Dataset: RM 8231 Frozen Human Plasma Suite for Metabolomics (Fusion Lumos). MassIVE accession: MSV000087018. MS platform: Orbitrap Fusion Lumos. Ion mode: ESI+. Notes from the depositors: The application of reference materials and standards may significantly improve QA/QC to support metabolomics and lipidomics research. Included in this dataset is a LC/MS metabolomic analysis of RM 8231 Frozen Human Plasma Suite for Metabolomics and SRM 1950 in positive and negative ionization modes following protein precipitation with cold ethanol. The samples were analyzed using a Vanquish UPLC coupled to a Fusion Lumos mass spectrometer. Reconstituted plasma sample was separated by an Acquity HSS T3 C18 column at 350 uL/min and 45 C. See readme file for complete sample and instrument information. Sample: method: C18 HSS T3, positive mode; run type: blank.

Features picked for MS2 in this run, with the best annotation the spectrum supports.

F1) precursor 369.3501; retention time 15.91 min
(369.350, 999) "precursor"
(175.147, 282) "C13H19+ (loss of C14H26)"
(161.131, 588) "C12H17+"
(149.131, 273) "C11H17+"
(147.116, 806) "C11H15+"
(135.116, 460) "C10H15+"
(133.100, 299) "C10H13+"
(123.116, 231) "C9H15+"
(121.100, 235) "C9H13+"
(109.100, 532) "C8H13+"
(107.085, 258) "C8H11+"
(97.100, 193) "C7H13+"
(95.085, 548) "C7H11+"
(83.085, 275) "C6H11+"
(81.069, 530) "C6H9+"
(71.085, 232) "C5H11+"
(69.069, 255) "C5H9+"
(57.069, 299) "C4H9+"
Annotation: The ion is C27H45+. Class: Steroids and steroid derivatives.

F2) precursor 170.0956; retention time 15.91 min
(170.095, 999) "precursor"
(168.081, 21)
(153.069, 32) "C12H9+ (loss of NH3)"
(142.084, 19)
(124.074, 26)
(110.071, 18)
(97.076, 17)
(93.056, 781) "C6H7N+•"
(92.049, 427) "C6H6N+ (loss of C6H6)"
(70.065, 15)
(65.038, 57) "C5H5+ (loss of C7H7N)"
(55.054, 19)
(51.040, 15)
Annotation: The ion is C12H12N+.

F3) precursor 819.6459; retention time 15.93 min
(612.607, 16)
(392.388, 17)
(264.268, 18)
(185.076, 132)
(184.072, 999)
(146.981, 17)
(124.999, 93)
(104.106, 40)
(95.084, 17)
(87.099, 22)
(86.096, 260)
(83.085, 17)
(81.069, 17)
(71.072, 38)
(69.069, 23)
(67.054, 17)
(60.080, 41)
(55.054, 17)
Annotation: Unassigned.

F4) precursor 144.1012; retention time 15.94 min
(144.101, 148) "precursor"
(129.995, 249)
(126.054, 148)
(116.106, 134) "C6H14NO+ (loss of CO)"
(115.053, 280)
(98.096, 921) "C6H12N+ (loss of CH2O2)"
(98.059, 815) "C5H8NO+ (loss of C2H6O)"
(96.044, 155) "C5H6NO+ (loss of C2H8O)"
(88.039, 999) "C3H6NO2+ (loss of C4H8)"
(86.096, 211) "C5H12N+ (loss of C2H2O2)"
(86.059, 165) "C4H8NO+ (loss of C3H6O)"
(84.080, 161) "C5H10N+ (loss of C2H4O2)"
(84.044, 445) "C4H6NO+ (loss of C3H8O)"
(70.064, 699) "C4H8N+ (loss of C3H6O2)"
(69.069, 867) "C5H9+ (loss of C2H5NO2)"
(60.044, 119) "C2H6NO+ (loss of C5H8O)"
(56.049, 771) "C3H6N+ (loss of C4H8O2)"
(55.054, 245) "C4H7+ (loss of C3H7NO2)"
Annotation: The ion is C7H14NO2+.

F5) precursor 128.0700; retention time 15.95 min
(128.070, 147) "precursor"
(100.075, 715) "C5H10NO+ (loss of CO)"
(83.072, 51)
(82.064, 80) "C5H8N+ (loss of CH2O2)"
(71.049, 10)
(70.064, 999) "C4H8N+ (loss of C2H2O2)"
(68.049, 35)
(63.927, 19)
(58.065, 10)
(57.044, 16)
(56.049, 11)
(55.054, 51) "C4H7+ (loss of C2H3NO2)"
(55.041, 21)
(51.940, 19)
Annotation: The ion is C6H10NO2+.
Structure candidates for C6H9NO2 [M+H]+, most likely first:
  5,6,7,7a-tetrahydro-3H-pyrrolo[1,2-c][1,3]oxazol-1-one, O=C1OCN2CCCC12 0.21
  something else 0.79

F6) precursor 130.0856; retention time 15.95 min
(130.085, 79) "precursor"
(117.979, 39)
(116.971, 109)
(115.014, 33)
(103.053, 48)
(102.090, 71) "C5H12NO+ (loss of CO)"
(88.111, 68)
(84.080, 999) "C5H10N+ (loss of CH2O2)"
(84.044, 444) "C4H6NO+ (loss of C2H6O)"
(82.064, 47) "C5H8N+ (loss of CH4O2)"
(72.080, 150) "C4H10N+ (loss of C2H2O2)"
(70.064, 66) "C4H8N+ (loss of C2H4O2)"
(67.054, 54) "C5H7+ (loss of CH5NO2)"
(58.942, 56)
(57.934, 53)
(57.069, 71) "C4H9+ (loss of C2H3NO2)"
(56.049, 308) "C3H6N+ (loss of C3H6O2)"
(55.054, 398) "C4H7+ (loss of C2H5NO2)"
Annotation: The ion is C6H12NO2+.

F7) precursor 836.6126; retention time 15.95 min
(777.593, 305)
(653.602, 963) "C41H81O5+ (loss of C7H6NO3P)"
(652.599, 117) "C44H78NO2+ (loss of C4H9O6P)"
(613.610, 60) "C39H81O4+"
(264.268, 29)
(184.073, 715) "C5H15NO4P+"
(147.984, 36)
(146.981, 847)
(124.999, 58) "C2H6O4P+"
(104.106, 42) "C5H14NO+"
(95.085, 30)
(87.099, 110)
(86.096, 999) "C5H12N+"
(71.072, 151)
(67.054, 39)
(60.080, 26)
(56.049, 52) "C3H6N+"
(55.054, 26)
Annotation: Lipid PC 40:5 (C48H86NO8P, [M+H]+); chains and positions are not fixed.

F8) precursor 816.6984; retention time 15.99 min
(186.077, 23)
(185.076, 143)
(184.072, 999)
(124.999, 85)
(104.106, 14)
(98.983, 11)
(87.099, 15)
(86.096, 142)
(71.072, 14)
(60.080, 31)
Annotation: No annotation.

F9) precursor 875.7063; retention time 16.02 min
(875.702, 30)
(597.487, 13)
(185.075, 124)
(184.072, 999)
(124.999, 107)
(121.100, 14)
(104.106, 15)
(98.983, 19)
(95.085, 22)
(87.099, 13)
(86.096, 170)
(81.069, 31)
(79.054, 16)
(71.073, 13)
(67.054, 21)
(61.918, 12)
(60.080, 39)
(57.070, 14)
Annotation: Unassigned.

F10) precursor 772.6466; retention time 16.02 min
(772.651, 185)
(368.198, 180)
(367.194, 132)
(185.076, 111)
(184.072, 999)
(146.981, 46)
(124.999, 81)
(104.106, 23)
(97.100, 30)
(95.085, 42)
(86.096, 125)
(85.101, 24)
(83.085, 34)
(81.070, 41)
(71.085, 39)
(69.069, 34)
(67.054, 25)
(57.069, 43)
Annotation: No confident match or formula.

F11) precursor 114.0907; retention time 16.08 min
(114.090, 999) "precursor"
(96.080, 45) "C6H10N+ (loss of H2O)"
(86.071, 49)
(86.059, 45) "C4H8NO+ (loss of C2H4)"
(84.080, 127) "C5H10N+ (loss of CH2O)"
(82.028, 41)
(79.053, 50) "C6H7+ (loss of H2O + NH3)"
(72.044, 53) "C3H6NO+ (loss of C3H6)"
(71.048, 83) "C4H7O+ (loss of C2H5N)"
(70.064, 165) "C4H8N+ (loss of C2H4O)"
(69.069, 71) "C5H9+ (loss of CH3NO)"
(68.049, 137) "C4H6N+ (loss of C2H6O)"
(58.065, 24) "C3H8N+ (loss of C3H4O)"
(56.049, 62) "C3H6N+ (loss of C3H6O)"
(55.054, 46) "C4H7+ (loss of C2H5NO)"
(55.017, 54) "C3H3O+ (loss of C3H9N)"
(54.033, 35) "C3H4N+ (loss of C3H8O)"
(51.940, 107)
Annotation: The ion is C6H12NO+.

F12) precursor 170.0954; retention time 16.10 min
(170.095, 999) "precursor"
(153.069, 48) "C12H9+ (loss of NH3)"
(152.060, 20)
(124.075, 34)
(110.070, 23)
(110.059, 19)
(109.959, 32)
(107.943, 19)
(98.876, 14)
(98.060, 20)
(93.056, 794) "C6H7N+•"
(92.049, 399) "C6H6N+ (loss of C6H6)"
(82.065, 18)
(79.948, 20)
(70.065, 20)
(65.038, 55) "C5H5+ (loss of C7H7N)"
(61.938, 29)
Annotation: The ion is C12H12N+. Class: Benzene and substituted derivatives.

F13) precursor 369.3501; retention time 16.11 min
(369.350, 999) "precursor"
(175.147, 334) "C13H19+ (loss of C14H26)"
(161.131, 670) "C12H17+"
(149.131, 249) "C11H17+"
(147.116, 880) "C11H15+"
(135.116, 468) "C10H15+"
(133.100, 255) "C10H13+"
(123.116, 225) "C9H15+"
(121.100, 264) "C9H13+"
(119.085, 215) "C9H11+"
(109.100, 604) "C8H13+"
(107.085, 267) "C8H11+"
(95.085, 670) "C7H11+"
(93.069, 264) "C7H9+"
(83.085, 311) "C6H11+"
(81.069, 564) "C6H9+"
(71.085, 260) "C5H11+"
(57.069, 389) "C4H9+"
Annotation: The ion is C27H45+. Class: Steroids and steroid derivatives.

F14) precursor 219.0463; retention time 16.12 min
(219.046, 78) "precursor"
(203.142, 287)
(159.938, 31)
(140.999, 289) "C6H5O2S+ (piece *S(=O)(=O)c1ccccc1)"
(133.100, 41)
(121.100, 103)
(107.085, 82)
(105.044, 380)
(95.048, 999) "C6H7O+ (loss of C6H4OS)"
(93.069, 97)
(91.053, 44) "C7H7+ (loss of C5H4O2S)"
(84.959, 49)
(81.069, 49)
(79.054, 66) "C6H7+ (piece *c1ccccc1)"
(77.038, 179) "C6H5+ phenyl"
(69.069, 43)
(67.054, 54) "C5H7+ (loss of C7H4O2S)"
(50.066, 32)
Annotation: Best structure, with high confidence: Diphenylsulfone, O=S(=O)(c1ccccc1)c1ccccc1 (C12H10O2S, [M+H]+). Class: Benzene and substituted derivatives.
Structure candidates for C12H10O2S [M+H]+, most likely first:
  Diphenylsulfone, O=S(=O)(c1ccccc1)c1ccccc1 0.94
  something else 0.06

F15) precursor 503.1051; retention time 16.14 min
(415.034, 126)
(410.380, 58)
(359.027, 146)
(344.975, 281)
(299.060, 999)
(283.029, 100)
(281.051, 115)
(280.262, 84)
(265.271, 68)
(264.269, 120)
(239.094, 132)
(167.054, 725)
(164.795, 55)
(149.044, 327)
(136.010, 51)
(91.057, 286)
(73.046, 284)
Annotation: Not annotated.

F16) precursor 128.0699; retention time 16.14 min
(128.070, 148) "precursor"
(102.046, 14)
(100.075, 659) "C5H10NO+ (loss of CO)"
(86.059, 10)
(83.072, 46)
(82.064, 84) "C5H8N+ (loss of CH2O2)"
(70.064, 999) "C4H8N+ (loss of C2H2O2)"
(68.049, 24)
(67.041, 10)
(63.927, 14)
(57.044, 18)
(55.054, 41) "C4H7+ (loss of C2H3NO2)"
(55.041, 19)
(53.038, 10)
(51.940, 14)
Annotation: The ion is C6H10NO2+.
Structure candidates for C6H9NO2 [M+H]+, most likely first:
  5,6,7,7a-tetrahydro-3H-pyrrolo[1,2-c][1,3]oxazol-1-one, O=C1OCN2CCCC12 0.21
  something else 0.79

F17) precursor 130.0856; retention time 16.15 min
(130.085, 88) "precursor"
(116.971, 68)
(116.018, 25)
(115.013, 25)
(103.053, 54)
(102.090, 72) "C5H12NO+ (loss of CO)"
(88.111, 47)
(84.080, 999) "C5H10N+ (loss of CH2O2)"
(84.044, 399) "C4H6NO+ (loss of C2H6O)"
(82.064, 62) "C5H8N+ (loss of CH4O2)"
(72.080, 140) "C4H10N+ (loss of C2H2O2)"
(70.065, 59) "C4H8N+ (loss of C2H4O2)"
(67.054, 31)
(58.942, 36)
(57.934, 52)
(57.069, 75) "C4H9+ (loss of C2H3NO2)"
(56.049, 291) "C3H6N+ (loss of C3H6O2)"
(55.054, 358) "C4H7+ (loss of C2H5NO2)"
Annotation: The ion is C6H12NO2+.

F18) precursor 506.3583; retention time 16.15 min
(448.288, 196)
(345.207, 64)
(261.716, 34)
(206.145, 40)
(184.072, 101) "C5H15NO4P+"
(181.025, 42) "C5H10O5P+"
(164.018, 59)
(163.014, 331) "C5H8O4P+"
(124.999, 263) "C2H6O4P+"
(95.085, 40) "C7H11+"
(87.099, 242)
(86.095, 999) "C5H12N+"
(85.100, 45) "C6H13+"
(71.085, 81) "C5H11+"
(71.072, 78)
(66.032, 34)
(57.069, 92) "C4H9+"
Annotation: The ion is C26H53NO6P+. Class: Glycerophospholipids.

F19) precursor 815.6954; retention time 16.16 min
(186.077, 78)
(185.076, 221)
(184.072, 999) "C5H15NO4P+"
(124.999, 92) "C2H6O4P+"
(104.106, 16)
(98.983, 13)
(87.099, 29)
(86.096, 153) "C5H12N+"
(71.072, 17)
(60.080, 36)
Annotation: SM 42:1;O2, C47H95N2O6P, [M+H]+; sphingomyelin by its class-specific fragments. Sum composition; the individual chains are not resolved.

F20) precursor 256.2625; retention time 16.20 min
(256.262, 999) "precursor"
(120.027, 53)
(102.090, 150) "C5H12NO+ (loss of C11H22)"
(88.075, 249) "C4H10NO+ (loss of C12H24)"
(74.059, 81) "C3H8NO+ (loss of C13H26)"
(71.085, 69) "C5H11+ (loss of C11H23NO)"
(69.069, 48) "C5H9+ (loss of C11H25NO)"
(57.069, 255) "C4H9+ (loss of C12H25NO)"
Annotation: Formula C16H33NO, ion [M+H]+. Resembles Palmitamide (CCCCCCCCCCCCCCCC(N)=O) but not peak for peak; possibly an isomer. Chain, branch and double-bond positions are not determined.

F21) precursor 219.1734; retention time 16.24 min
(219.173, 692) "precursor"
(203.142, 313) "C14H19O+ (loss of CH4)"
(140.999, 292)
(121.100, 139) "C9H13+ (loss of C6H10O)"
(119.085, 53) "C9H11+ (loss of C6H12O)"
(107.085, 68) "C8H11+ (loss of C7H12O)"
(105.044, 396)
(95.048, 999) "C6H7O+ (loss of C9H16)"
(93.069, 87) "C7H9+ (loss of C8H14O)"
(81.069, 67) "C6H9+ (loss of C9H14O)"
(79.054, 64) "C6H7+ (loss of C9H16O)"
(77.038, 203) "C6H5+ (loss of C9H18O)"
(67.054, 65) "C5H7+ (loss of C10H16O)"
Annotation: The ion is C15H23O+.
Structure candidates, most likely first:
  3,5-Di-tert-butyl-4-hydroxybenzyl alcohol, CC(C)(C)c1cc(CO)cc(C(C)(C)C)c1O as [M+H-H2O]+ 0.19
  Muurolladie-3-One, CC1=CC2C(CC1=O)C(C)=CCC2C(C)C as [M+H]+ 0.04
  something else 0.77

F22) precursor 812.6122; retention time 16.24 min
(186.077, 81)
(185.076, 223)
(184.072, 999) "C5H15NO4P+"
(124.999, 80) "C2H6O4P+"
(104.106, 14)
(98.984, 13)
(87.099, 27)
(86.096, 154) "C5H12N+"
(71.072, 14)
(60.080, 33)
Annotation: phosphatidylcholine; PC 38:3; C46H86NO8P; [M+H]+. Only the total of carbons and double bonds is known.

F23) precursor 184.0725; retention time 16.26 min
(184.072, 570) "precursor"
(124.999, 898) "C2H6O4P+ (loss of C3H9N)"
(107.072, 11)
(104.106, 45) "C5H14NO+ (loss of HPO3)"
(98.983, 262) "H4O4P+ (loss of C5H11N)"
(86.096, 999) "C5H12N+ (loss of H3PO4)"
(71.072, 141)
(60.080, 209) "C3H10N+ (loss of C2H5O4P)"
(56.049, 12)
Annotation: The ion is C5H15NO4P+. May be an in-source fragment.

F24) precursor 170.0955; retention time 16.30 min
(170.095, 999) "precursor"
(153.069, 46) "C12H9+ (loss of NH3)"
(142.086, 25)
(128.062, 22)
(124.075, 36)
(110.071, 17)
(110.060, 20)
(107.943, 24)
(93.056, 807) "C6H7N+•"
(92.049, 472) "C6H6N+ (loss of C6H6)"
(78.921, 17)
(72.044, 17)
(70.064, 18)
(65.038, 67) "C5H5+ (loss of C7H7N)"
(61.938, 18)
(60.938, 18)
(55.054, 17)
Annotation: The ion is C12H12N+.

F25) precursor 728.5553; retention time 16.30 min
(544.146, 49)
(390.276, 157) "C27H36NO+"
(339.287, 999) "C21H39O3+"
(292.299, 79)
(235.089, 53)
(226.909, 56)
(219.160, 53)
(131.824, 49)
(123.116, 53) "C9H15+"
(121.100, 101) "C9H13+"
(97.100, 71) "C7H13+"
(95.085, 78) "C7H11+"
(83.085, 144) "C6H11+"
(81.069, 118) "C6H9+"
(69.069, 156) "C5H9+"
(67.054, 118) "C5H7+"
(57.070, 61) "C4H9+"
(55.054, 100) "C4H7+"
Annotation: The ion is C41H79NO7P+. Class: Glycerophospholipids.

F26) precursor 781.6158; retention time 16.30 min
(781.627, 54)
(722.542, 368) "C40H78NNaO6P+ (loss of C3H9N)"
(598.551, 999)
(558.547, 43)
(336.323, 57) "C22H42NO+"
(317.797, 43)
(265.271, 333)
(264.267, 520) "C18H34N+"
(252.267, 83) "C17H34N+"
(184.072, 185)
(146.981, 735) "C2H5NaO4P+"
(95.085, 49) "C7H11+"
(86.096, 790) "C5H12N+"
(83.085, 47) "C6H11+"
(82.942, 38)
(81.069, 51) "C6H9+"
(71.072, 77)
(56.049, 45) "C3H6N+"
Annotation: Lipid SM 38:1;O2 (C43H87N2O6P, [M+Na]+); chains and positions are not fixed.

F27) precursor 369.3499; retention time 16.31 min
(369.350, 999) "precursor"
(175.147, 237) "C13H19+ (loss of C14H26)"
(161.131, 491) "C12H17+"
(149.132, 225) "C11H17+"
(147.116, 798) "C11H15+"
(135.116, 559) "C10H15+"
(133.100, 209) "C10H13+"
(123.116, 240) "C9H15+"
(121.100, 226) "C9H13+"
(119.085, 198) "C9H11+"
(109.100, 539) "C8H13+"
(107.085, 251) "C8H11+"
(97.100, 203) "C7H13+"
(95.085, 651) "C7H11+"
(83.085, 262) "C6H11+"
(81.069, 536) "C6H9+"
(69.069, 239) "C5H9+"
(57.069, 304) "C4H9+"
Annotation: The ion is C27H45+. Class: Steroids and steroid derivatives.

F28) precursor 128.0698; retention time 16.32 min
(128.070, 138) "precursor"
(102.045, 11)
(100.075, 682) "C5H10NO+ (loss of CO)"
(83.072, 56)
(82.064, 82) "C5H8N+ (loss of CH2O2)"
(71.048, 11)
(70.065, 999) "C4H8N+ (loss of C2H2O2)"
(68.049, 28)
(63.927, 21)
(57.044, 20)
(56.049, 12)
(55.054, 46) "C4H7+ (loss of C2H3NO2)"
(55.041, 21)
(53.038, 11)
(51.940, 18)
Annotation: The ion is C6H10NO2+.
Structure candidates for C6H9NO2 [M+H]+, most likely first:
  5,6,7,7a-tetrahydro-3H-pyrrolo[1,2-c][1,3]oxazol-1-one, O=C1OCN2CCCC12 0.21
  something else 0.79

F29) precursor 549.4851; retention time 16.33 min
(549.485, 999) "precursor"
(211.204, 166) "C14H27O+"
(135.116, 163) "C10H15+"
(123.116, 193) "C9H15+"
(121.100, 234) "C9H13+"
(111.116, 127) "C8H15+"
(109.100, 385) "C8H13+"
(97.100, 287) "C7H13+"
(95.085, 739) "C7H11+"
(93.069, 118) "C7H9+"
(85.100, 277) "C6H13+"
(83.085, 431) "C6H11+"
(81.069, 538) "C6H9+"
(71.085, 545) "C5H11+"
(69.069, 465) "C5H9+"
(67.054, 391) "C5H7+"
(57.069, 608) "C4H9+"
(55.054, 249) "C4H7+"
Annotation: The ion is C35H65O4+. Class: Glycerolipids.
